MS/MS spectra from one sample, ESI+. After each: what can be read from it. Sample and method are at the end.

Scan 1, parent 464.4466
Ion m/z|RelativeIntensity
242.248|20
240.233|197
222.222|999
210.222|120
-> Composition C30H58NO2+; not identified further. Likely class: Sphingolipids. Elutes at 16.9 min.
Fragment ions: 210.222: C14H28N+ | 222.222: C15H28N+ | 240.233: C15H30NO+

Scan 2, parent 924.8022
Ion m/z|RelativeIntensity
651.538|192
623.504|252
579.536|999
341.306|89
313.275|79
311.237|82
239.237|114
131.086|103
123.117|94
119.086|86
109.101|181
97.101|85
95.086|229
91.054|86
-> Level 3: TG 56:6 | C59H102O6 | [M+NH4]+. Only the total of carbons and double bonds is known. Elutes at 28.1 min.
Fragment ions: 91.054: C7H7+ | 95.086: C7H11+ | 97.101: C7H13+ | 109.101: C8H13+ | 119.086: C9H11+ | 123.117: C9H15+ | 131.086: C10H11+ | 239.237: C16H31O+ | 311.237: C22H31O+ | 313.275: C19H37O3+ | 341.306: C21H41O3+ | 579.536: C37H71O4+ | 623.504: C41H67O4+ | 651.538: C43H71O4+

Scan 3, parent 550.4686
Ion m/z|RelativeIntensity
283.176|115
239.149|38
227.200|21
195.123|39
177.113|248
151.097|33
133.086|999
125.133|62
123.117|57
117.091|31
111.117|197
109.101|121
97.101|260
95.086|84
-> C30H64NO7+; most likely C30H60O7 as [M+NH4]+. No structure assigned. Likely class: Organooxygen compounds. Elutes at 11.3 min.
Fragment ions: 95.086: C7H11+ | 97.101: C7H13+ | 109.101: C8H13+ | 111.117: C8H15+ | 123.117: C9H15+ | 125.133: C9H17+ | 283.176: C12H27O7+
Candidates for C30H60O7 [M+NH4]+, with the chance of each: CCCCCCCCC=CCCCCCCCCOCCOCCOCCOCCOCCOCCO, p=0.48 | not listed, p=0.52

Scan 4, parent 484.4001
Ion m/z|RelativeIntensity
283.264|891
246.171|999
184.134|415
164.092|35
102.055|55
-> Composition C28H54NO5+; not identified further. Likely class: Fatty Acyls. Elutes at 12.8 min.
Fragment ions: 102.055: C4H8NO2+ | 184.134: C10H18NO2+ | 246.171: C12H24NO4+ | 283.264: C18H35O2+

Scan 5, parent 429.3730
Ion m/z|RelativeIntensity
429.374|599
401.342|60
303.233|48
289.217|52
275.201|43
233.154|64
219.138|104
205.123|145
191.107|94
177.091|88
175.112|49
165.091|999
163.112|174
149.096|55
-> Composition C29H49O2+; not identified further. Likely class: Prenol lipids. Elutes at 16.3 min.
Fragment ions: 149.096: C10H13O+ | 163.112: C11H15O+ | 165.091: C10H13O2+ | 175.112: C12H15O+ | 177.091: C11H13O2+ | 191.107: C12H15O2+ | 205.123: C13H17O2+ | 219.138: C14H19O2+ | 233.154: C15H21O2+ | 275.201: C18H27O2+ | 289.217: C19H29O2+ | 303.233: C20H31O2+ | 401.342: C27H45O2+ (loss of C2H4) | 429.374: precursor

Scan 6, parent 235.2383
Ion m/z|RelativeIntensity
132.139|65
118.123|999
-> Composition C12H31N2O2+; not identified further. Elutes at 29.9 min.
Fragment ions: 118.123: C6H16NO+ | 132.139: C7H18NO+

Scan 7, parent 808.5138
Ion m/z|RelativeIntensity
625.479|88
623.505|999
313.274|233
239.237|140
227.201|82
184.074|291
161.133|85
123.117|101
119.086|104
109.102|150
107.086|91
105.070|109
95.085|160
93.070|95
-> Fragments are those of a phosphatidylserine. Mass fits PS 38:6, C44H74NO10P, as [M+H]+. Elutes at 15.2 min.
Fragment ions: 93.070: C7H9+ | 95.085: C7H11+ | 105.070: C8H9+ | 107.086: C8H11+ | 109.102: C8H13+ | 119.086: C9H11+ | 123.117: C9H15+ | 161.133: C12H17+ | 227.201: C14H27O2+ | 239.237: C16H31O+ | 313.274: C19H37O3+ | 623.505: C41H67O4+

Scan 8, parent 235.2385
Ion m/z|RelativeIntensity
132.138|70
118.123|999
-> Composition C12H31N2O2+; not identified further. Elutes at 33.1 min.
Fragment ions: 118.123: C6H16NO+ | 132.138: C7H18NO+

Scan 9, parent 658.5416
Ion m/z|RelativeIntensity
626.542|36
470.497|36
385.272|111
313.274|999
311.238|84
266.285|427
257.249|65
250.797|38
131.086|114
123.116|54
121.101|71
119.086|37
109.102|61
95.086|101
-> Composition C41H72NO5+; not identified further. Likely class: Glycerolipids. Elutes at 22.0 min.
Fragment ions: 95.086: C7H11+ | 109.102: C8H13+ | 121.101: C9H13+ | 123.116: C9H15+ | 131.086: C10H11+ | 257.249: C16H33O2+ | 266.285: C18H36N+ | 311.238: C22H31O+ | 313.274: C19H37O3+

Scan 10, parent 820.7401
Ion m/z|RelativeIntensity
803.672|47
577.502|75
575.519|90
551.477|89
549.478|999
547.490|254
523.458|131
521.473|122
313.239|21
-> Composition C51H98NO6+; not identified further. Likely class: Glycerolipids. Elutes at 27.6 min.
Fragment ions: 549.478: C34H63NO4+•

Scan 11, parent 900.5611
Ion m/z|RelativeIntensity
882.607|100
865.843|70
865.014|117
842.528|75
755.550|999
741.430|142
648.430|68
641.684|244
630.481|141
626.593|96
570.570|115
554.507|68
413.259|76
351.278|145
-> Lipid PI 38:6 (C47H79O13P, [M+NH4]+); chains and positions are not fixed. This ion alone may not settle the call. Elutes at 14.9 min.
Fragment ions: 351.278: C21H37NO3+• | 755.550: C46H75O8+

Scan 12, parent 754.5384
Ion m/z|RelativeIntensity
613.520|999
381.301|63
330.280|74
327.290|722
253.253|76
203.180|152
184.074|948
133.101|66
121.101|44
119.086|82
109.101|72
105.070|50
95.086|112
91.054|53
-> Composition C42H77NO8P+; not identified further. Likely class: Glycerophospholipids. Elutes at 20.6 min.
Fragment ions: 91.054: C7H7+ | 95.086: C7H11+ | 105.070: C8H9+ | 109.101: C8H13+ | 119.086: C9H11+ | 121.101: C9H13+ | 133.101: C10H13+ | 184.074: C5H15NO4P+ | 203.180: C15H23+ | 253.253: C17H33O+ | 327.290: C20H39O3+ | 330.280: C22H36NO+ | 381.301: C23H41O4+ | 613.520: C40H69O4+

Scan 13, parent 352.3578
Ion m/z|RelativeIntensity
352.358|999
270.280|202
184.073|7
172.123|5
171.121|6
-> Composition C23H46NO+; not identified further. Elutes at 13.6 min.
Fragment ions: 270.280: C17H36NO+ (loss of C6H10) | 352.358: precursor
Candidates for C23H45NO [M+H]+, with the chance of each: N-cyclohexylheptadecanamide, CCCCCCCCCCCCCCCCC(=O)NC1CCCCC1, p=0.12 | not listed, p=0.88

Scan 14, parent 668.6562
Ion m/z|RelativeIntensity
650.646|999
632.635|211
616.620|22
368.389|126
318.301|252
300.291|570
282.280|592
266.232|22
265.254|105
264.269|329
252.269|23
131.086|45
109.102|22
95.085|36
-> C42H86NO4+; most likely C42H85NO4 as [M+H]+. No structure assigned. Likely class: Sphingolipids. Elutes at 25.1 min.
Fragment ions: 131.086: C10H11+ | 264.269: C18H34N+ | 265.254: C18H33O+ | 282.280: C18H36NO+ | 300.291: C18H38NO2+ | 318.301: C18H40NO3+ | 368.389: C24H50NO+ | 632.635: C42H82NO2+ (loss of 2 H2O) | 650.646: C42H84NO3+ (loss of H2O)

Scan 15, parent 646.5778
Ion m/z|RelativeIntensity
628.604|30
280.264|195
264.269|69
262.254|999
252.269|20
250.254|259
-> Composition C41H76NO4+; not identified further. Elutes at 24.4 min.
Fragment ions: 250.254: C17H32N+ | 262.254: C18H32N+ | 264.269: C18H34N+ | 280.264: C18H34NO+

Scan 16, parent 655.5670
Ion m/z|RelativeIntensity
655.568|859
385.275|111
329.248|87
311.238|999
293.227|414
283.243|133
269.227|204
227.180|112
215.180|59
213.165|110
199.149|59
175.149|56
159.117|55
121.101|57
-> Composition C43H75O4+; not identified further. Likely class: Glycerolipids. Elutes at 24.2 min.
Fragment ions: 121.101: C9H13+ | 159.117: C12H15+ | 175.149: C13H19+ | 199.149: C15H19+ | 213.165: C16H21+ | 215.180: C16H23+ | 227.180: C17H23+ | 269.227: C20H29+ | 283.243: C21H31+ | 293.227: C22H29+ | 311.238: C22H31O+ | 329.248: C22H33O2+ | 385.275: C25H37O3+ | 655.568: precursor

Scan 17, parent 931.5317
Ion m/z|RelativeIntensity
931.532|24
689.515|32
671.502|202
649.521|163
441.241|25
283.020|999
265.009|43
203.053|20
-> C49H81NaO13P+; most likely C49H81O13P as [M+Na]+. No structure assigned. Likely class: Glycerophospholipids. Elutes at 15.2 min.
Fragment ions: 265.009: C6H11NaO8P+ | 283.020: C6H13NaO9P+ | 649.521: C43H69O4+ | 931.532: precursor

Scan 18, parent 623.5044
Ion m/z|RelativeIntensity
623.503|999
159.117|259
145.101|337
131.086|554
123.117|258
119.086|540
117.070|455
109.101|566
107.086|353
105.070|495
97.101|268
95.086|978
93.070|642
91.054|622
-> Composition C41H67O4+; not identified further. Likely class: Glycerolipids. Elutes at 15.0 min.
Fragment ions: 91.054: C7H7+ | 93.070: C7H9+ | 95.086: C7H11+ | 97.101: C7H13+ | 105.070: C8H9+ | 107.086: C8H11+ | 109.101: C8H13+ | 117.070: C9H9+ | 119.086: C9H11+ | 123.117: C9H15+ | 131.086: C10H11+ | 145.101: C11H13+ | 159.117: C12H15+ | 623.503: precursor

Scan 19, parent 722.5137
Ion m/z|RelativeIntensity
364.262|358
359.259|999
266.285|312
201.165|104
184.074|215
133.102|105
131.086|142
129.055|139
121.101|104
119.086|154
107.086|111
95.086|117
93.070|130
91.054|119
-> PE O-36:6, C41H72NO7P, [M+H]+ (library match). Compound class: ether phosphatidylethanolamine. Elutes at 19.3 min.
Fragment ions: 91.054: C7H7+ | 93.070: C7H9+ | 95.086: C7H11+ | 107.086: C8H11+ | 119.086: C9H11+ | 121.101: C9H13+ | 129.055: C6H9O3+ | 131.086: C10H11+ | 133.102: C10H13+ | 184.074: C5H15NO4P+ | 201.165: C15H21+ | 266.285: C18H36N+ | 359.259: C23H35O3+ | 364.262: C18H39NO4P+

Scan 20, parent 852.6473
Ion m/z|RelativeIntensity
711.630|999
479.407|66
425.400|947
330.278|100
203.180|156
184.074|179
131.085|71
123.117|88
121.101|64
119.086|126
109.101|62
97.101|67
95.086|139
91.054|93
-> Composition C49H91NO8P+; not identified further. Likely class: Glycerophospholipids. Elutes at 24.7 min.
Fragment ions: 91.054: C7H7+ | 95.086: C7H11+ | 97.101: C7H13+ | 109.101: C8H13+ | 119.086: C9H11+ | 121.101: C9H13+ | 123.117: C9H15+ | 131.085: C10H11+ | 184.074: C5H15NO4P+ | 203.180: C15H23+ | 425.400: C27H53O3+ | 711.630: C47H83O4+

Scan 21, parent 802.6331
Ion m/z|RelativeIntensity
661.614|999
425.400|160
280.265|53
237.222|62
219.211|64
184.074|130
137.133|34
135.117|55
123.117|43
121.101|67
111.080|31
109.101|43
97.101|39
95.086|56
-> Composition C45H89NO8P+; not identified further. Likely class: Glycerophospholipids. Elutes at 24.8 min.
Fragment ions: 95.086: C7H11+ | 109.101: C8H13+ | 121.101: C9H13+ | 123.117: C9H15+ | 135.117: C10H15+ | 184.074: C5H15NO4P+ | 219.211: C16H27+ | 237.222: C16H29O+ | 280.265: C18H34NO+ | 425.400: C27H53O3+ | 661.614: C43H81O4+

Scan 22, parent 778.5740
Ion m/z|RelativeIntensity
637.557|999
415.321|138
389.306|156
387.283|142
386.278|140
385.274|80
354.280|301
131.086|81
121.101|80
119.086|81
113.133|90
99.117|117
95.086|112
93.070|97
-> C45H81NO7P+; most likely C45H80NO7P as [M+H]+. No structure assigned. Likely class: Glycerophospholipids. Elutes at 22.1 min.
Fragment ions: 93.070: C7H9+ | 95.086: C7H11+ | 99.117: C7H15+ | 113.133: C8H17+ | 119.086: C9H11+ | 121.101: C9H13+ | 131.086: C10H11+ | 354.280: C24H36NO+ | 385.274: C25H37O3+ | 389.306: C25H41O3+ | 415.321: C27H43O3+ | 637.557: C43H73O3+

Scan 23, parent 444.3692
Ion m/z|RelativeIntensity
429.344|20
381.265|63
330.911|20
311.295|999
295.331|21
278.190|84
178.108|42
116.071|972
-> C25H50NO5+; most likely C25H49NO5 as [M+H]+. No structure assigned. Elutes at 13.8 min.
Fragment ions: 116.071: C5H10NO2+ | 178.108: C7H16NO4+ | 311.295: C20H39O2+

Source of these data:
Sample origin: Homo sapiens
Mass spectrometer: LTQ Orbitrap Velos
Run details: strain: HEK293T-ACE2; material: cells; treatment: mock infection
Title: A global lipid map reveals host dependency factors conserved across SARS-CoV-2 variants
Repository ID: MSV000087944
